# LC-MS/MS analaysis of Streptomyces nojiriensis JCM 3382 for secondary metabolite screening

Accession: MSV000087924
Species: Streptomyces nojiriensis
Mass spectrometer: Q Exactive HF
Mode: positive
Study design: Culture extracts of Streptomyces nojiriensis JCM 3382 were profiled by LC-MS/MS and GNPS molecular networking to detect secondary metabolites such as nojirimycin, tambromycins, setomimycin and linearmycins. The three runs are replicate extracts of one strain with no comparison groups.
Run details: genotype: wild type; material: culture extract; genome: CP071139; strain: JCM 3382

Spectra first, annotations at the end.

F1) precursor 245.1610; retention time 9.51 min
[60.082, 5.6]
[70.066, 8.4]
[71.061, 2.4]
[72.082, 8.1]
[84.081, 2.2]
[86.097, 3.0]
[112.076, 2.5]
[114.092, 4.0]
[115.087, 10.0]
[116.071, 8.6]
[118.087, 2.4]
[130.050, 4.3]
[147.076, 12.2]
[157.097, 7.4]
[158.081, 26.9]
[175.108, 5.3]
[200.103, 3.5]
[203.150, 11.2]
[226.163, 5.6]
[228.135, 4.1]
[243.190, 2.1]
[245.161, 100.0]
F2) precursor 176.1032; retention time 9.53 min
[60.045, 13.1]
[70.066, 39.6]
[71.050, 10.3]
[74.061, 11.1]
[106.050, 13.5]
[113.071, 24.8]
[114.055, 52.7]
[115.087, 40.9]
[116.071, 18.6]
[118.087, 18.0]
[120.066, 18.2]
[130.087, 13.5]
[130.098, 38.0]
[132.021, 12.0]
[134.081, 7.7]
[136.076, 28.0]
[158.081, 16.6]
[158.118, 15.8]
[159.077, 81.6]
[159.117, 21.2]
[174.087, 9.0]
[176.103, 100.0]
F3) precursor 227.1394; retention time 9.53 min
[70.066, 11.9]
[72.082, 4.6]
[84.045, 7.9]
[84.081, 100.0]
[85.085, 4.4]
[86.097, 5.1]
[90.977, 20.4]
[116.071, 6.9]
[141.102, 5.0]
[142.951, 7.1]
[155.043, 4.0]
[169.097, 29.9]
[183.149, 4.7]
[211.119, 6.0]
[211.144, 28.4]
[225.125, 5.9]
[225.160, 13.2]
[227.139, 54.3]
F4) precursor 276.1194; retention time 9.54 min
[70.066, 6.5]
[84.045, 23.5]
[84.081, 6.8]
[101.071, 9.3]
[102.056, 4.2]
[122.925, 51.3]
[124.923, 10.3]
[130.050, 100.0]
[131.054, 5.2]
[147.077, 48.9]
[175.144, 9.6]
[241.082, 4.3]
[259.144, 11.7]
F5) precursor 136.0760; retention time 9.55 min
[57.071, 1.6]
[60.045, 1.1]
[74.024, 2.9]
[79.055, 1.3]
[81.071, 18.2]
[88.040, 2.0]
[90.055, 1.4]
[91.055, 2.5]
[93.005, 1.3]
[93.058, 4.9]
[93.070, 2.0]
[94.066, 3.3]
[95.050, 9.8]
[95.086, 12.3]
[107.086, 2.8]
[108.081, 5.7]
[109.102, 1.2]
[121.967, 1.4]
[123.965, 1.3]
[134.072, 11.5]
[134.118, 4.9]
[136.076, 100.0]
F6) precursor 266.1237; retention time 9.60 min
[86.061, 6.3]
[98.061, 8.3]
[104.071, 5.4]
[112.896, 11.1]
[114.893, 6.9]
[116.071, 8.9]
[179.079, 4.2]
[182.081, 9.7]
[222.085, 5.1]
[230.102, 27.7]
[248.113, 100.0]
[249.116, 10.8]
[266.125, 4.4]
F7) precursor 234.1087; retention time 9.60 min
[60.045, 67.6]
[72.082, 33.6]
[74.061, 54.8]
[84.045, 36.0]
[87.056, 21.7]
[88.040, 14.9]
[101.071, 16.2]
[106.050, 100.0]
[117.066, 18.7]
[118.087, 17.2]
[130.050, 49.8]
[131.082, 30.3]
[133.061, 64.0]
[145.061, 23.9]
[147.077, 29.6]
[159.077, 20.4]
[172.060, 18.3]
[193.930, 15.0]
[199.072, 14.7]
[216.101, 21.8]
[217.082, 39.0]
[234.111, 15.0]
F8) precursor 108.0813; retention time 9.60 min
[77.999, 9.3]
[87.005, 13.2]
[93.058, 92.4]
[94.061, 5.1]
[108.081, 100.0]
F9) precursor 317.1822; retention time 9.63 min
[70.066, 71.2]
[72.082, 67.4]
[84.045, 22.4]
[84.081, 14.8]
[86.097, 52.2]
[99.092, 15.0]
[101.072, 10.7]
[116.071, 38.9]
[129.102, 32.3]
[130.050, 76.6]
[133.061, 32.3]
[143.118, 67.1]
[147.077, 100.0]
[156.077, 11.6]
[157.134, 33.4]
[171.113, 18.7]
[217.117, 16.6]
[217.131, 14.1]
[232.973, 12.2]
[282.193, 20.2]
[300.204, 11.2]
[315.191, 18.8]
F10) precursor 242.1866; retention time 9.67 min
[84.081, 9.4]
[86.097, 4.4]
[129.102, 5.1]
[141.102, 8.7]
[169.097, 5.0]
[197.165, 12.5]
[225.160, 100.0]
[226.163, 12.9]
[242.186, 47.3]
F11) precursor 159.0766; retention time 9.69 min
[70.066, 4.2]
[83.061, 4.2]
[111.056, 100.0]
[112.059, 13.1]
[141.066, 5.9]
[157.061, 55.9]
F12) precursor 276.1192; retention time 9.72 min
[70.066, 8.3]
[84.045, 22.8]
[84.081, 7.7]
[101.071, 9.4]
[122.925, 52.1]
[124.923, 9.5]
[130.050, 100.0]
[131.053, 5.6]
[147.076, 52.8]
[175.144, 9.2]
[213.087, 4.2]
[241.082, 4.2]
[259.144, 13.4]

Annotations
F1 (245.1610): Ion C10H21N4O3+, likely [M+H]+ of C10H20N4O3; structure open. Likely class: Carboxylic acids and derivatives.
Peak assignments: 60.082 C3H10N+; 70.066 C4H8N+; 71.061 C3H7N2+; 72.082 C4H10N+; 84.081 C5H10N+; 86.097 C5H12N+; 112.076 C6H10NO+; 114.092 C6H12NO+; 115.087 C5H11N2O+; 116.071 C5H10NO2+; 118.087 C5H12NO2+; 130.050 C5H8NO3+; 147.076 C5H11N2O3+ loss of C5H10N2; 157.097 C7H13N2O2+ loss of C3H8N2O; 158.081 C7H12NO3+ loss of C3H9N3; 175.108 C7H15N2O3+ loss of C3H6N2; 200.103 C8H14N3O3+ loss of C2H7N; 203.150 C8H19N4O2+ loss of C2H2O; 228.135 C10H18N3O3+ loss of NH3; 245.161 C10H21N4O3+ precursor
F2 (176.1032): Ion C6H14N3O3+, likely [M+H]+ of C6H13N3O3; structure open.
Possible structures for C6H13N3O3 [M+H]+ (probability): Citrulline, NC(=O)NCCCC(N)C(=O)O (13%); none of these (87%)
Peak assignments: 60.045 C2H6NO+; 70.066 C4H8N+; 71.050 C4H7O+; 74.061 C3H8NO+; 106.050 C3H8NO3+ loss of C3H6N2; 113.071 C5H9N2O+ loss of CH5NO2; 114.055 C5H8NO2+ loss of CH6N2O; 115.087 C5H11N2O+ loss of CH3NO2; 116.071 C5H10NO2+ loss of CH4N2O; 118.087 C5H12NO2+ loss of CH2N2O; 120.066 C4H10NO3+ loss of C2H4N2; 130.098 C5H12N3O+ loss of CH2O2; 134.081 C5H12NO3+ loss of CH2N2; 159.077 C6H11N2O3+ loss of NH3; 176.103 C6H14N3O3+ precursor
F3 (227.1394): Ion C11H19N2O3+, likely [M+H]+ of C11H18N2O3; structure open.
Possible structures for C11H18N2O3 [M+H]+ (probability): 1-(piperidine-2-carbonyl)pyrrolidine-2-carboxylic acid, O=C(O)C1CCCN1C(=O)C1CCCCN1 (18%); CC1(C(=O)N2CCCC2C(=O)O)CCCN1 (3%); none of these (79%)
Peak assignments: 70.066 C4H8N+; 72.082 C4H10N+; 84.045 C4H6NO+; 84.081 C5H10N+; 86.097 C5H12N+; 116.071 C5H10NO2+; 141.102 C7H13N2O+ loss of C4H6O2; 169.097 C8H13N2O2+ loss of C3H6O; 183.149 C10H19N2O+ loss of CO2; 227.139 C11H19N2O3+ precursor
F4 (276.1194): Ion formula C10H18N3O6+; adduct and structure open.
Peak assignments: 70.066 C4H8N+; 84.045 C4H6NO+; 84.081 C5H10N+; 101.071 C4H9N2O+; 102.056 C4H8NO2+; 130.050 C5H8NO3+; 147.077 C5H11N2O3+; 241.082 C10H13N2O5+ loss of H2O + NH3
F5 (136.0760): Ion formula C8H10NO+; adduct and structure open.
Peak assignments: 60.045 C2H6NO+ loss of C6H4; 79.055 C6H7+ loss of C2H3NO; 81.071 C6H9+ loss of C2HNO; 91.055 C7H7+ loss of CH3NO; 93.058 C6H7N+•; 93.070 C7H9+ loss of HNCO; 94.066 C6H8N+ loss of C2H2O; 95.050 C6H7O+ loss of C2H3N; 108.081 C7H10N+ loss of CO; 136.076 C8H10NO+ precursor
F6 (266.1237): Ion C10H20NO7+, likely [M+H]+ of C10H19NO7; structure open.
Possible structures for C10H19NO7 [M+H]+ (probability): 1-[(3-carboxypropyl)amino]-1-deoxy-fructofuranose, O=C(O)CCCNCC1(O)OC(CO)C(O)C1O (6%); O=CC(NCCCC(=O)O)C(O)C(O)C(O)CO (in silico) (4%); none of these (90%)
Peak assignments: 86.061 C4H8NO+; 98.061 C5H8NO+; 104.071 C4H10NO2+; 116.071 C5H10NO2+; 182.081 C9H12NO3+ loss of CH8O4; 230.102 C10H16NO5+ loss of 2 H2O; 248.113 C10H18NO6+ loss of H2O; 266.125 C10H20NO7+ precursor
F7 (234.1087): Ion C8H16N3O5+, likely [M+H]+ of C8H15N3O5; structure open.
Peak assignments: 60.045 C2H6NO+; 72.082 C4H10N+; 74.061 C3H8NO+; 84.045 C4H6NO+; 87.056 C3H7N2O+; 88.040 C3H6NO2+; 101.071 C4H9N2O+; 106.050 C3H8NO3+; 117.066 C4H9N2O2+; 118.087 C5H12NO2+; 130.050 C5H8NO3+; 131.082 C5H11N2O2+; 133.061 C4H9N2O3+; 145.061 C5H9N2O3+ loss of C3H7NO2; 147.077 C5H11N2O3+ loss of C3H5NO2; 159.077 C6H11N2O3+ loss of C2H5NO2; 172.060 C7H10NO4+ loss of CH6N2O; 199.072 C8H11N2O4+ loss of H2O + NH3; 217.082 C8H13N2O5+ loss of NH3; 234.111 C8H16N3O5+ precursor
F8 (108.0813): No annotation.
F9 (317.1822): Ion C13H25N4O5+, likely [M+H]+ of C13H24N4O5; structure open.
Peak assignments: 70.066 C4H8N+; 72.082 C4H10N+; 84.045 C4H6NO+; 84.081 C5H10N+; 86.097 C5H12N+; 99.092 C5H11N2+; 101.072 C4H9N2O+; 116.071 C5H10NO2+; 129.102 C6H13N2O+; 130.050 C5H8NO3+; 133.061 C4H9N2O3+; 143.118 C7H15N2O+; 147.077 C5H11N2O3+; 156.077 C6H10N3O2+; 157.134 C8H17N2O+; 171.113 C8H15N2O2+
F10 (242.1866): Ion formula C12H24N3O2+; adduct and structure open.
Peak assignments: 84.081 C5H10N+; 86.097 C5H12N+; 129.102 C6H13N2O+; 141.102 C7H13N2O+; 169.097 C8H13N2O2+ loss of C4H11N; 197.165 C11H21N2O+ loss of CH3NO; 225.160 C12H21N2O2+ loss of NH3; 242.186 C12H24N3O2+ precursor
F11 (159.0766): Ion C6H11N2O3+, likely [M+H]+ of C6H10N2O3; structure open.
Possible structures for C6H10N2O3 [M+H]+ (probability): 1-(1H-imidazol-4-yl)propane-1,2,3-triol, OCC(O)C(O)c1c[nH]cn1 (46%); none of these (54%)
Peak assignments: 70.066 C4H8N+ loss of C2H3NO3; 83.061 C4H7N2+ loss of C2H4O3; 111.056 C5H7N2O+ loss of CH4O2; 141.066 C6H9N2O2+ loss of H2O
F12 (276.1192): Ion formula C10H18N3O6+; adduct and structure open.
Peak assignments: 70.066 C4H8N+; 84.045 C4H6NO+; 84.081 C5H10N+; 101.071 C4H9N2O+; 130.050 C5H8NO3+; 147.076 C5H11N2O3+; 213.087 C9H13N2O4+ loss of CH5NO2
